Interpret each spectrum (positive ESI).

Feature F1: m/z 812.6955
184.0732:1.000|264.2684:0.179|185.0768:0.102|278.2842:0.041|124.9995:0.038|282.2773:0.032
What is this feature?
Lipid HexCer 18:1;O2/24:0 (C48H93NO8, [M+H]+), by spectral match. Double-bond positions are not determined. Compound class: hexosylceramide. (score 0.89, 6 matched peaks). RT = 1454 s.
Fragment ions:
264.2684: C18H34N+
184.0732: C9H12O4+•

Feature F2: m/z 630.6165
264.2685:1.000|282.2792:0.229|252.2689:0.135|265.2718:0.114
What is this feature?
Level 3: Cer 18:1;O2/24:1 | C42H81NO3 | [M+H-H2O]+. RT = 1455 s.
Fragment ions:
282.2792: C18H36NO+
264.2685: C18H34N+
252.2689: C17H34N+

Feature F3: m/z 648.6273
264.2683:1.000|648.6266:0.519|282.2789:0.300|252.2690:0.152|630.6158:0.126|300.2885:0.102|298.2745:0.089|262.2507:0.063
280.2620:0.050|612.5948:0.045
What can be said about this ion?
ceramide; Cer 18:1;O2/24:1; C42H81NO3; [M+H]+. Double-bond positions are not determined. RT = 1456 s.
Fragment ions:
648.6266: precursor
630.6158: C42H80NO2+
300.2885: C18H38NO2+
298.2745: C18H36NO2+
282.2789: C18H36NO+
280.2620: C18H34NO+
264.2683: C18H34N+
252.2690: C17H34N+

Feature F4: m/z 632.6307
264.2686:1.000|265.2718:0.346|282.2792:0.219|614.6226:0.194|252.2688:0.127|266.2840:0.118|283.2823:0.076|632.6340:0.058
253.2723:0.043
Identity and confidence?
ceramide; Cer 18:1;O2/24:0; C42H83NO3; [M+H-H2O]+. RT = 1456 s.
Fragment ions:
632.6340: precursor
614.6226: C42H80NO+
282.2792: C18H36NO+
266.2840: C18H36N+
264.2686: C18H34N+
252.2688: C17H34N+

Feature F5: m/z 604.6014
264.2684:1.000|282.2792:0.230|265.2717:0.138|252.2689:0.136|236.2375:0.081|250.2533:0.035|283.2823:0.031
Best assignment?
Cer 18:1;O2/22:0, C40H79NO3, [M+H-H2O]+; ceramide by its class-specific fragments. Double-bond positions are not determined. RT = 1457 s.
Fragment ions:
282.2792: C18H36NO+
264.2684: C18H34N+
252.2689: C17H34N+
236.2375: C16H30N+

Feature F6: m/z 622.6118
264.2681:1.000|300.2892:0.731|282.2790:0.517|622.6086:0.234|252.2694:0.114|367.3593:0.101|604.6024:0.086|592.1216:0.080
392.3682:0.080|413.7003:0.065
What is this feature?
[M+H]+ of Cer 18:1;O2/22:0, C40H79NO3 (rule-based lipid annotation). RT = 1458 s.
Fragment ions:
622.6086: precursor
604.6024: C40H78NO2+
300.2892: C18H38NO2+
282.2790: C18H36NO+
264.2681: C18H34N+

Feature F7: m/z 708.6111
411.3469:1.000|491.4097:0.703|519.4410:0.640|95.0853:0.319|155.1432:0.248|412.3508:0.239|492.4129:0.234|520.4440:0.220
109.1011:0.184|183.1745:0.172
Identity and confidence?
triacylglycerol; TG 40:2; C43H78O6; [M+NH4]+. Sum composition; the individual chains are not resolved. RT = 1464 s.
Fragment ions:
519.4410: C33H59O4+
491.4097: C31H55O4+
411.3469: C25H47O4+
183.1745: C12H23O+
155.1432: C10H19O+
109.1011: C8H13+
95.0853: C7H11+

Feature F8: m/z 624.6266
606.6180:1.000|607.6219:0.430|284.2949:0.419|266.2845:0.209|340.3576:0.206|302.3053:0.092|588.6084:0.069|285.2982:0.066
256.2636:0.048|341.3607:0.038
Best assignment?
C40H81NO3, seen as [M+H]+: Cer 40:0;O2. Class: ceramide. RT = 1476 s.
Fragment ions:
606.6180: C40H80NO2+
588.6084: C40H78NO+
340.3576: C22H46NO+
302.3053: C18H40NO2+
284.2949: C18H38NO+
266.2845: C18H36N+
256.2636: C16H34NO+

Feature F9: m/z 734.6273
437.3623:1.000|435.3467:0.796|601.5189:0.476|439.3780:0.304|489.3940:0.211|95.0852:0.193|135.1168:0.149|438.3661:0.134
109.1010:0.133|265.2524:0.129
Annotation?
Level 3: TG 42:3 | C45H80O6 | [M+NH4]+. RT = 1481 s.
Fragment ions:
601.5189: C39H69O4+
489.3940: C31H53O4+
439.3780: C27H51O4+
437.3623: C27H49O4+
435.3467: C27H47O4+
265.2524: C18H33O+
135.1168: C10H15+
109.1010: C8H13+
95.0852: C7H11+

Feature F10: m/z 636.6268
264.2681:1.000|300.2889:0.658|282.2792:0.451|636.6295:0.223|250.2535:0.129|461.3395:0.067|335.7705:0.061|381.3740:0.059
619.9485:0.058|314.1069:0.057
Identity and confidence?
[M+H]+ of Cer 18:1;O2/23:0, C41H81NO3 (rule-based lipid annotation). RT = 1484 s.
Fragment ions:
636.6295: precursor
300.2889: C18H38NO2+
282.2792: C18H36NO+
264.2681: C18H34N+
250.2535: C17H32N+

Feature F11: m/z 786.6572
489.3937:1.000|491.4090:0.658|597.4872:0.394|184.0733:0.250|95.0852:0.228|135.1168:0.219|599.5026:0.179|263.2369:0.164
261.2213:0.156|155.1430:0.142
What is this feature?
[M+NH4]+ of TG 46:5, C49H84O6 (rule-based lipid annotation). RT = 1490 s.
Fragment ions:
599.5026: C39H67O4+
597.4872: C39H65O4+
491.4090: C31H55O4+
489.3937: C31H53O4+
263.2369: C18H31O+
261.2213: C18H29O+
155.1430: C10H19O+
135.1168: C10H15+
95.0852: C7H11+

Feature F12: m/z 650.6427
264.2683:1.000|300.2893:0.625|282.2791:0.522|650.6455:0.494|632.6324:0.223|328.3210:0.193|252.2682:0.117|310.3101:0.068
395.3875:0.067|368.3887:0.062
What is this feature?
[M+H]+ of Cer 18:1;O2/24:0, C42H83NO3 (rule-based lipid annotation). RT = 1505 s.
Fragment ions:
650.6455: precursor
632.6324: C42H82NO2+
395.3875: C26H51O2+
368.3887: C24H50NO+
328.3210: C20H42NO2+
310.3101: C20H40NO+
300.2893: C18H38NO2+
282.2791: C18H36NO+
264.2683: C18H34N+
252.2682: C17H34N+

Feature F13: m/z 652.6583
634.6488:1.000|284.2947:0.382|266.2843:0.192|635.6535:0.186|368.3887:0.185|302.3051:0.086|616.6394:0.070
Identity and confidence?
Cer 42:0;O2, C42H85NO3, [M+H]+ (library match). Compound class: ceramide. RT = 1523 s.
Fragment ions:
634.6488: C42H84NO2+
616.6394: C42H82NO+
368.3887: C24H50NO+
302.3051: C18H40NO2+
284.2947: C18H38NO+
266.2843: C18H36N+

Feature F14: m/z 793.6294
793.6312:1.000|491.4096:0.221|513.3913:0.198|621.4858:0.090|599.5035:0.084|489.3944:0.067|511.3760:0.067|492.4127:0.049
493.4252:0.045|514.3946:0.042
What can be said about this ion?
Likely formula C49H86O6 ([M+Na]+, ion C49H86NaO6+). Likely class: Glycerolipids. (p = 0.93). RT = 1524 s.
Fragment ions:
793.6312: precursor
621.4858: C39H66NaO4+
599.5035: C39H67O4+
493.4252: C31H57O4+
491.4096: C31H55O4+
489.3944: C31H53O4+

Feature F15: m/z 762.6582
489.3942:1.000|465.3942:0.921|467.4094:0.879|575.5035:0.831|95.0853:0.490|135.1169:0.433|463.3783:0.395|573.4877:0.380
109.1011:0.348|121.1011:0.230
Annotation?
triacylglycerol; TG 44:3; C47H84O6; [M+NH4]+. RT = 1531 s.
Fragment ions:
575.5035: C37H67O4+
573.4877: C37H65O4+
489.3942: C31H53O4+
467.4094: C29H55O4+
465.3942: C29H53O4+
463.3783: C29H51O4+
135.1169: C10H15+
121.1011: C9H13+
109.1011: C8H13+
95.0853: C7H11+

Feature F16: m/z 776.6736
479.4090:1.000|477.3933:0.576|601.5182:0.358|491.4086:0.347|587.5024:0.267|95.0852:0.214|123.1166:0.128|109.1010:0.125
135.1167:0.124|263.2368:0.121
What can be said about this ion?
triacylglycerol; TG 45:3; C48H86O6; [M+NH4]+. Only the total of carbons and double bonds is known. RT = 1538 s.
Fragment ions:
601.5182: C39H69O4+
587.5024: C38H67O4+
491.4086: C31H55O4+
479.4090: C30H55O4+
477.3933: C30H53O4+
263.2368: C18H31O+
135.1167: C10H15+
123.1166: C9H15+
109.1010: C8H13+
95.0852: C7H11+

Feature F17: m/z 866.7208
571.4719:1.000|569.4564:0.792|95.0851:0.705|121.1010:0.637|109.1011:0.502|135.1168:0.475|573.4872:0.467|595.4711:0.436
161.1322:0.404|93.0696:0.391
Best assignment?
triacylglycerol; TG 52:7; C55H92O6; [M+NH4]+. Only the total of carbons and double bonds is known. RT = 1549 s.
Fragment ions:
595.4711: C39H63O4+
573.4872: C37H65O4+
571.4719: C37H63O4+
569.4564: C37H61O4+
161.1322: C12H17+
135.1168: C10H15+
121.1010: C9H13+
109.1011: C8H13+
95.0851: C7H11+
93.0696: C7H9+

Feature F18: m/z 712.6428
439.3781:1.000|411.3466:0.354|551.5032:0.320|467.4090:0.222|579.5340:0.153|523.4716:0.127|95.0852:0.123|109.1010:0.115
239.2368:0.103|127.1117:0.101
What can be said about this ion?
[M+NH4]+ of TG 40:0, C43H82O6 (rule-based lipid annotation). Only the total of carbons and double bonds is known. RT = 1555 s.
Fragment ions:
579.5340: C37H71O4+
551.5032: C35H67O4+
523.4716: C33H63O4+
467.4090: C29H55O4+
439.3781: C27H51O4+
411.3466: C25H47O4+
239.2368: C16H31O+
127.1117: C8H15O+
109.1010: C8H13+
95.0852: C7H11+

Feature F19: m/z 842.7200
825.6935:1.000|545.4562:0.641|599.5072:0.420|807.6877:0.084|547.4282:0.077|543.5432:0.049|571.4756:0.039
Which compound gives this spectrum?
Likely formula C53H92O6 ([M+NH4]+, ion C53H96NO6+). Likely class: Glycerolipids. (p = 0.96). RT = 1561 s.
Fragment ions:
825.6935: C53H93O6+
807.6877: C53H91O5+
545.4562: C35H61O4+

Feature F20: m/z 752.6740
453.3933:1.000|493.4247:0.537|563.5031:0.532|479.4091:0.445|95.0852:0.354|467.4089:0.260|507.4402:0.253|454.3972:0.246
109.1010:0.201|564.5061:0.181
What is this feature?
triacylglycerol; TG 43:1; C46H86O6; [M+NH4]+. Only the total of carbons and double bonds is known. RT = 1567 s.
Fragment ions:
563.5031: C36H67O4+
507.4402: C32H59O4+
493.4247: C31H57O4+
479.4091: C30H55O4+
467.4089: C29H55O4+
453.3933: C28H53O4+
109.1010: C8H13+
95.0852: C7H11+

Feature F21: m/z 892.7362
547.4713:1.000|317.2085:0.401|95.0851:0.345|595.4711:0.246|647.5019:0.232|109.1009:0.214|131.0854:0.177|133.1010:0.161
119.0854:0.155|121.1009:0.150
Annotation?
Lipid: TG 54:8 (C57H94O6, [M+NH4]+). RT = 1572 s.
Fragment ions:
647.5019: C43H67O4+
595.4711: C39H63O4+
547.4713: C35H63O4+
133.1010: C10H13+
131.0854: C10H11+
121.1009: C9H13+
119.0854: C9H11+
109.1009: C8H13+
95.0851: C7H11+

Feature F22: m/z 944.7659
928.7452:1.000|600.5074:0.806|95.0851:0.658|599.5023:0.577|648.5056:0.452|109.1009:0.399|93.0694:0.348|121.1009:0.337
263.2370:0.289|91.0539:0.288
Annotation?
triacylglycerol; TG 58:10; C61H98O6; [M+NH4]+. Sum composition; the individual chains are not resolved. RT = 1579 s.
Fragment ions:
599.5023: C39H67O4+
263.2370: C18H31O+
121.1009: C9H13+
109.1009: C8H13+
95.0851: C7H11+
93.0694: C7H9+
91.0539: C7H7+

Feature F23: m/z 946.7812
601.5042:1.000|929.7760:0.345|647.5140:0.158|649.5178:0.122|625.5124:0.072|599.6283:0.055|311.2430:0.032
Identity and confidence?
Ion formula C61H104NO6+; adduct and structure open. Likely class: Glycerolipids. (p = 1.00). RT = 1607 s.
Fragment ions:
649.5178: C43H69O4+
601.5042: C38H67NO4+•

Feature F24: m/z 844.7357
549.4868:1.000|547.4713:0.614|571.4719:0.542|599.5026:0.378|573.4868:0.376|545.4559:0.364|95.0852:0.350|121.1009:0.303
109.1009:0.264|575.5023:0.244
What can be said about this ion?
Level 3: TG 50:4 | C53H94O6 | [M+NH4]+. Sum composition; the individual chains are not resolved. RT = 1607 s.
Fragment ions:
599.5026: C39H67O4+
575.5023: C37H67O4+
573.4868: C37H65O4+
571.4719: C37H63O4+
549.4868: C35H65O4+
547.4713: C35H63O4+
545.4559: C35H61O4+
121.1009: C9H13+
109.1009: C8H13+
95.0852: C7H11+

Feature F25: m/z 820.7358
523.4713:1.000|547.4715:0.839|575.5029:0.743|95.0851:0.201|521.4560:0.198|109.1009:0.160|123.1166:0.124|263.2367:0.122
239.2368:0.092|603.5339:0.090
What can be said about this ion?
triacylglycerol; TG 48:2; C51H94O6; [M+NH4]+. Only the total of carbons and double bonds is known. RT = 1625 s.
Fragment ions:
603.5339: C39H71O4+
575.5029: C37H67O4+
547.4715: C35H63O4+
523.4713: C33H63O4+
521.4560: C33H61O4+
263.2367: C18H31O+
239.2368: C16H31O+
123.1166: C9H15+
109.1009: C8H13+
95.0851: C7H11+

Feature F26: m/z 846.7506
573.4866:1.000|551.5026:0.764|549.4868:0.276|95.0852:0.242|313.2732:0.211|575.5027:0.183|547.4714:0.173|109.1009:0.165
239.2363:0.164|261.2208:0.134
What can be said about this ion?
[M+NH4]+ of TG 50:3, C53H96O6 (rule-based lipid annotation). Sum composition; the individual chains are not resolved. RT = 1636 s.
Fragment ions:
575.5027: C37H67O4+
573.4866: C37H65O4+
551.5026: C35H67O4+
549.4868: C35H65O4+
547.4714: C35H63O4+
313.2732: C19H37O3+
261.2208: C18H29O+
239.2363: C16H31O+
109.1009: C8H13+
95.0852: C7H11+

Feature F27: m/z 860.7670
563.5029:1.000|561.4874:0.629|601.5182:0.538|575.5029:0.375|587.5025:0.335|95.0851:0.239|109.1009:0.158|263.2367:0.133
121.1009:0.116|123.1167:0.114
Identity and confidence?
Level 3: TG 51:3 | C54H98O6 | [M+NH4]+. Sum composition; the individual chains are not resolved. RT = 1636 s.
Fragment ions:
601.5182: C39H69O4+
587.5025: C38H67O4+
575.5029: C37H67O4+
563.5029: C36H67O4+
561.4874: C36H65O4+
263.2367: C18H31O+
123.1167: C9H15+
121.1009: C9H13+
109.1009: C8H13+
95.0851: C7H11+

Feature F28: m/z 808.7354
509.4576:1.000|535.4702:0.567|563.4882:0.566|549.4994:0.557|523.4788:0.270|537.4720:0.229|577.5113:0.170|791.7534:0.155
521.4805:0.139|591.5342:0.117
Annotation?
Ion formula C50H98NO6+; adduct and structure open. Likely class: Glycerolipids. (p = 1.00). RT = 1637 s.
Fragment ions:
591.5342: C38H71O4+
563.4882: C35H65NO4+•
535.4702: C34H63O4+
509.4576: C32H61O4+

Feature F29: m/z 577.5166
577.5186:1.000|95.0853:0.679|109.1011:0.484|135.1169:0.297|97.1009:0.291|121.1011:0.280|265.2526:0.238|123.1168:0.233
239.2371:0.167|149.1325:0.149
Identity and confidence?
Ion formula C37H69O4+; adduct and structure open. Likely class: Glycerolipids. (p = 1.00). RT = 1687 s.
Fragment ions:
577.5186: precursor
265.2526: C18H33O+
239.2371: C16H31O+
149.1325: C11H17+
135.1169: C10H15+
123.1168: C9H15+
121.1011: C9H13+
109.1011: C8H13+
97.1009: C7H13+
95.0853: C7H11+

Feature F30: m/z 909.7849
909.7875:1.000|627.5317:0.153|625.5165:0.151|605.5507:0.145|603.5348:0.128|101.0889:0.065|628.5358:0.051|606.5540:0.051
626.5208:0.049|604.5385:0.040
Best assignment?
Likely formula C57H106O6 ([M+Na]+, ion C57H106NaO6+). Likely class: Glycerolipids. (p = 0.94). RT = 1717 s.
Fragment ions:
909.7875: precursor
625.5165: C39H70NaO4+
605.5507: C39H73O4+
603.5348: C39H71O4+

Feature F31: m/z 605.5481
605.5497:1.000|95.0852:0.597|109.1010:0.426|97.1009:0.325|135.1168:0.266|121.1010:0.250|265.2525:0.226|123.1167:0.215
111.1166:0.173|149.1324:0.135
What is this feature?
Ion formula C39H73O4+; adduct and structure open. Likely class: Glycerolipids. (p = 0.96). RT = 1719 s.
Fragment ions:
605.5497: precursor
265.2525: C18H33O+
149.1324: C11H17+
135.1168: C10H15+
123.1167: C9H15+
121.1010: C9H13+
111.1166: C8H15+
109.1010: C8H13+
97.1009: C7H13+
95.0852: C7H11+

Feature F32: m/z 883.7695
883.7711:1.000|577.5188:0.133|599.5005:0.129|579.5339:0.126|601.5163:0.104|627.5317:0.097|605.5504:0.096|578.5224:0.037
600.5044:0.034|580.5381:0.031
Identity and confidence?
Likely formula C55H104O6 ([M+Na]+, ion C55H104NaO6+). Likely class: Glycerolipids. (p = 0.99). RT = 1722 s.
Fragment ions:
883.7711: precursor
627.5317: C39H72NaO4+
605.5504: C39H73O4+
599.5005: C37H68NaO4+
577.5188: C37H69O4+

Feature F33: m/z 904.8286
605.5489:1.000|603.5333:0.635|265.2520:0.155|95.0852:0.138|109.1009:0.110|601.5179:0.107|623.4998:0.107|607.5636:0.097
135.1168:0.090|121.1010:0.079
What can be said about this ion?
Level 3: TG 54:2 | C57H106O6 | [M+NH4]+. RT = 1737 s.
Fragment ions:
607.5636: C39H75O4+
605.5489: C39H73O4+
603.5333: C39H71O4+
265.2520: C18H33O+
135.1168: C10H15+
121.1010: C9H13+
109.1009: C8H13+
95.0852: C7H11+

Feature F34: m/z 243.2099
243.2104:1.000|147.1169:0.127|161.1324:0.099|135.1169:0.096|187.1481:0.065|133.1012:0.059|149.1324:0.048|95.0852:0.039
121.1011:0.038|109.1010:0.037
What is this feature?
Ion formula C18H27+; adduct and structure open. (p = 1.00). RT = 1743 s.
Fragment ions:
243.2104: precursor
187.1481: C14H19+
161.1324: C12H17+
149.1324: C11H17+
147.1169: C11H15+
135.1169: C10H15+
133.1012: C10H13+
121.1011: C9H13+
109.1010: C8H13+
95.0852: C7H11+

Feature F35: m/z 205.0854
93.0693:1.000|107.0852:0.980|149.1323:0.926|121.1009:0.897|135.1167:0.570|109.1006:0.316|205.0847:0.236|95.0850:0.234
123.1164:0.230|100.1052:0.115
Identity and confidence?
Ion formula C12H13O3+; adduct and structure open. (p = 0.97). RT = 1744 s.
Fragment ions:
205.0847: precursor
121.1009: C9H13+
107.0852: C8H11+
93.0693: C7H9+

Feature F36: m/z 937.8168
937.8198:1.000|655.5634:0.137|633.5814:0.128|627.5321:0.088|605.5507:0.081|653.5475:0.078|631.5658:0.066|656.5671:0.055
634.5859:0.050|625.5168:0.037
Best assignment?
Likely formula C59H110O6 ([M+Na]+, ion C59H110NaO6+). Likely class: Glycerolipids. (p = 0.93). RT = 1747 s.
Fragment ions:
937.8198: precursor
653.5475: C41H74NaO4+
633.5814: C41H77O4+
631.5658: C41H75O4+
625.5168: C39H70NaO4+
605.5507: C39H73O4+

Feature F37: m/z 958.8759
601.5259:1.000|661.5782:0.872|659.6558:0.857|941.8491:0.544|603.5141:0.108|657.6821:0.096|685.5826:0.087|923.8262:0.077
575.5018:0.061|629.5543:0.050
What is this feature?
Ion formula C61H116NO6+; adduct and structure open. Likely class: Glycerolipids. (p = 1.00). RT = 1756 s.
Fragment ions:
941.8491: C61H113O6+
661.5782: C42H77O5+
575.5018: C37H67O4+

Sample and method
Species: Homo sapiens
Material: plasma
Method: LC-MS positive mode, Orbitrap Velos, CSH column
Extract: modified Folch chloroform/methanol
Data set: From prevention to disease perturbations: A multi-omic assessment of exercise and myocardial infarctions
